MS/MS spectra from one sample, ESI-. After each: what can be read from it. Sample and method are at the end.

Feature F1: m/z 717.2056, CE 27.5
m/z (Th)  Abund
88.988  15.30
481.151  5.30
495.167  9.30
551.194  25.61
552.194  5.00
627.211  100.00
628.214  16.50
Unassigned.

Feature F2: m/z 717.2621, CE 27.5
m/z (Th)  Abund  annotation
57.035  11.00  C3H5O-
59.014  11.10  C2H3O2-
71.014  12.70  C3H3O2-
85.030  100.00  C4H5O2-
129.020  19.10  C5H5O4-
134.038  9.80
173.009  9.50  C6H5O6-
187.134  10.00  C10H19O3-
193.051  10.40  C10H9O4-
349.187  27.00  C16H29O8-
Ion formula C32H45O18-; adduct and structure open.

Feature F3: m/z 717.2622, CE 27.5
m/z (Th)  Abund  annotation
57.035  11.70  C3H5O-
59.014  10.20  C2H3O2-
71.014  11.00  C3H3O2-
85.030  100.00  C4H5O2-
129.020  20.10  C5H5O4-
173.009  12.00  C6H5O6-
187.134  11.10  C10H19O3-
193.051  9.70  C10H9O4-
349.187  27.29  C16H29O8-
541.214  10.50  C22H37O15-
Ion C32H45O18-, likely [M-H]- of C32H46O18; structure open.

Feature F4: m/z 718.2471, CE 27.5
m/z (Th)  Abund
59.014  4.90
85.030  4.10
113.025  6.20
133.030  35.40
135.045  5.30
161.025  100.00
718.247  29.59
Unknown.

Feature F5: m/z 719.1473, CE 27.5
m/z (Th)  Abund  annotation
85.030  100.00  C4H5O2-
111.009  35.11  C5H3O3-
121.030  25.90  C7H5O2-
129.020  50.59  C5H5O4-
167.035  34.59  C8H7O4-
182.022  23.50  C8H6O5-•
197.046  64.01  C9H9O5-
207.066  23.90  C11H11O4-
235.061  33.40  C12H11O5-
265.072  29.20  C13H13O6-
Best ion formula, uncertain: C32H31O19-.

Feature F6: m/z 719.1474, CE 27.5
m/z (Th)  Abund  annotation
85.030  100.00  C4H5O2-
111.009  42.50  C5H3O3-
121.030  27.20  C7H5O2-
129.020  63.92  C5H5O4-
167.035  38.40  C8H7O4-
182.022  23.60  C8H6O5-•
197.046  77.69  C9H9O5-
207.066  30.69  C11H11O4-
235.061  43.90  C12H11O5-
265.072  28.10  C13H13O6-
Best ion formula, uncertain: C32H31O19-.

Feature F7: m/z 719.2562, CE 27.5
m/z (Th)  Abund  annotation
71.014  7.50  C3H3O2-
85.030  16.30  C4H5O2-
113.025  14.60  C5H5O3-
133.030  43.80  C8H5O2-
135.045  10.30  C8H7O2-
161.025  100.00  C9H5O3-
179.035  7.20  C9H7O4-
202.064  8.30
557.224  14.10  C26H37O13-
719.256  49.61  precursor
Ion C35H43O16-, likely [M-H]- of C35H44O16; structure open.

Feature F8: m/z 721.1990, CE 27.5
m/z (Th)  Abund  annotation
71.014  24.00  C3H3O2-
72.993  4.30  C2HO3-
115.004  54.69  C4H3O4-
133.014  100.00  C4H5O5-
136.017  33.01  C7H4O3-•
151.040  49.80  C8H7O3-
357.135  73.88  C20H21O6-
358.138  5.80
Best ion formula, uncertain: C33H37O18-.

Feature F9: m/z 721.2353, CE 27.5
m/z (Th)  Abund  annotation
59.014  7.10  C2H3O2-
133.030  43.99  C8H5O2-
135.046  7.60  C8H7O2-
161.025  100.00  C9H5O3-
179.035  4.30  C9H7O4-
721.235  33.69  precursor
Ion C34H41O17-, likely [M-H]- of C34H42O17; structure open. Class: Cinnamic acids and derivatives.

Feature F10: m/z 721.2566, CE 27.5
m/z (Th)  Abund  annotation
59.014  100.00  C2H3O2-
71.014  37.70  C3H3O2-
73.030  19.80  C3H5O2-
85.030  18.80  C4H5O2-
89.025  16.89  C3H5O3-
101.025  30.20  C4H5O3-
113.025  24.00  C5H5O3-
161.046  16.10  C6H9O5-
179.056  19.60  C6H11O6-
591.267  41.89  C27H43O14-
Formula only (level 4): ion C31H45O19-; adduct uncertain.

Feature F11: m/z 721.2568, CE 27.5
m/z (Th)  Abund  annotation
59.014  100.00  C2H3O2-
71.014  57.71  C3H3O2-
85.030  23.00  C4H5O2-
89.025  49.39  C3H5O3-
101.024  40.09  C4H5O3-
113.025  32.91  C5H5O3-
119.035  19.80  C4H7O4-
491.178  47.09  C21H31O13-
637.236  21.80  C27H41O17- (C4H4O2 lost)
679.246  52.69  C29H43O18- (C2H2O lost)
Ion formula C31H45O19-; adduct and structure open.

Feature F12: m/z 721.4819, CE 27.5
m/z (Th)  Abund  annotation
63.034  7.30
78.959  16.10  O3P-
110.985  14.50  CH4O4P-
236.092  7.50
277.217  82.18  C18H29O2-
293.249  100.00  C19H33O2-
359.218  8.20
512.074  8.50
618.404  9.50
721.486  13.20  precursor
Ion C41H70O8P-, likely [M-H]- of C41H71O8P; structure open. Class: Glycerophospholipids.
Structure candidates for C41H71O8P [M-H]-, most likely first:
  CCC=CCC=CCC=CCCCCCCCC(=O)OC(COC(=O)CCCCCCCC=CCC=CCCCCCC)COP(=O)(O)OC (0.43)
  CCC=CCC=CCC=CCCCCCCCC(=O)OC(COC(=O)CCCCCCCC=CCC=CCCCCC)COP(=O)(O)OCC (0.06)
  none of these (0.51)

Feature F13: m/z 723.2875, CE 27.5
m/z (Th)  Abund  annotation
59.014  5.70  C2H3O2-
133.030  16.50  C8H5O2-
134.038  9.10
135.045  100.00  C8H7O2-
161.025  41.99  C9H5O3-
179.035  59.91  C9H7O4-
723.287  49.71  precursor
Best ion formula, uncertain: C35H47O16-.

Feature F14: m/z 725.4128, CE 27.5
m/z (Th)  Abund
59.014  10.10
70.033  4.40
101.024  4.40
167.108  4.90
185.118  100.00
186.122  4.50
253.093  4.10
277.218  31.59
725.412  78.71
No confident match or formula.

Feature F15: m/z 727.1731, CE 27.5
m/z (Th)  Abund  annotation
57.034  14.90  C3H5O-
59.014  5.90  C2H3O2-
85.030  100.00  C4H5O2-
129.019  7.40  C5H5O4-
147.030  12.20  C5H7O5-
191.020  54.20  C6H7O7-
209.030  9.30  C6H9O8-
385.078  20.61  C16H17O11-
Best ion formula, uncertain: C31H35O20-.

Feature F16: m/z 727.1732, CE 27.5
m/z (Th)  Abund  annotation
57.034  14.50  C3H5O-
59.014  7.70  C2H3O2-
85.030  100.00  C4H5O2-
111.009  5.90  C5H3O3-
129.020  11.80  C5H5O4-
147.030  15.20  C5H7O5-
153.056  5.40  C8H9O3-
191.020  56.20  C6H7O7-
209.031  26.20  C6H9O8-
385.078  16.70  C16H17O11-
Best ion formula, uncertain: C31H35O20-.

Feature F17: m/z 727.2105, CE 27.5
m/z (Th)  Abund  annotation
57.035  12.90  C3H5O-
85.030  100.00  C4H5O2-
111.009  9.70  C5H3O3-
129.020  22.80  C5H5O4-
134.038  12.00  C8H6O2-•
153.092  11.40  C9H13O2-
173.009  11.40  C6H5O6-
191.020  7.60  C6H7O7-
193.051  12.10  C10H9O4-
197.082  13.79  C10H13O4-
Ion C32H39O19-, likely [M-H]- of C32H40O19; structure open.

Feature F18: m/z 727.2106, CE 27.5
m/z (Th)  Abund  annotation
57.035  10.30  C3H5O-
85.030  100.00  C4H5O2-
111.009  9.10  C5H3O3-
129.020  22.09  C5H5O4-
134.038  12.00  C8H6O2-•
153.092  7.80  C9H13O2-
173.009  11.10  C6H5O6-
191.020  7.70  C6H7O7-
193.051  10.80  C10H9O4-
197.082  13.79  C10H13O4-
Ion C32H39O19-, likely [M-H]- of C32H40O19; structure open.

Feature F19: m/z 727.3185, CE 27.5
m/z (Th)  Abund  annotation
59.014  20.40  C2H3O2-
71.014  7.90  C3H3O2-
85.029  7.10  C4H5O2-
299.201  11.00  C20H27O2-
317.213  29.10  C20H29O3-
479.266  100.00  C26H39O8-
480.270  6.70
521.275  8.70  C28H41O9-
683.328  71.39  C34H51O14- (CO2 lost)
684.333  6.50
Ion C35H51O16-, likely [M-H]- of C35H52O16; structure open. Class: Prenol lipids.
Structure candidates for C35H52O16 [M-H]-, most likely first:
  C=C1CC23CCC4C(C)(C(=O)OC5OC(COC(=O)CC(=O)O)C(O)C(O)C5O)CCCC4(C)C2CCC1(OC1OC(CO)C(O)C(O)C1O)C3 (0.10)
  none of these (0.90)

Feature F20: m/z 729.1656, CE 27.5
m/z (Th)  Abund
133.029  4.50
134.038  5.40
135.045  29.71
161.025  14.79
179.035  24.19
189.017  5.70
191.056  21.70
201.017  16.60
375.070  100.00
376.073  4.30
Unknown.

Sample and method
Organism listed for the study: Leonurus japonicus
Acquired on: Q Exactive
Dataset: Reference metabolome of Leonurus japonicus, several tissues, redundant spectra removed
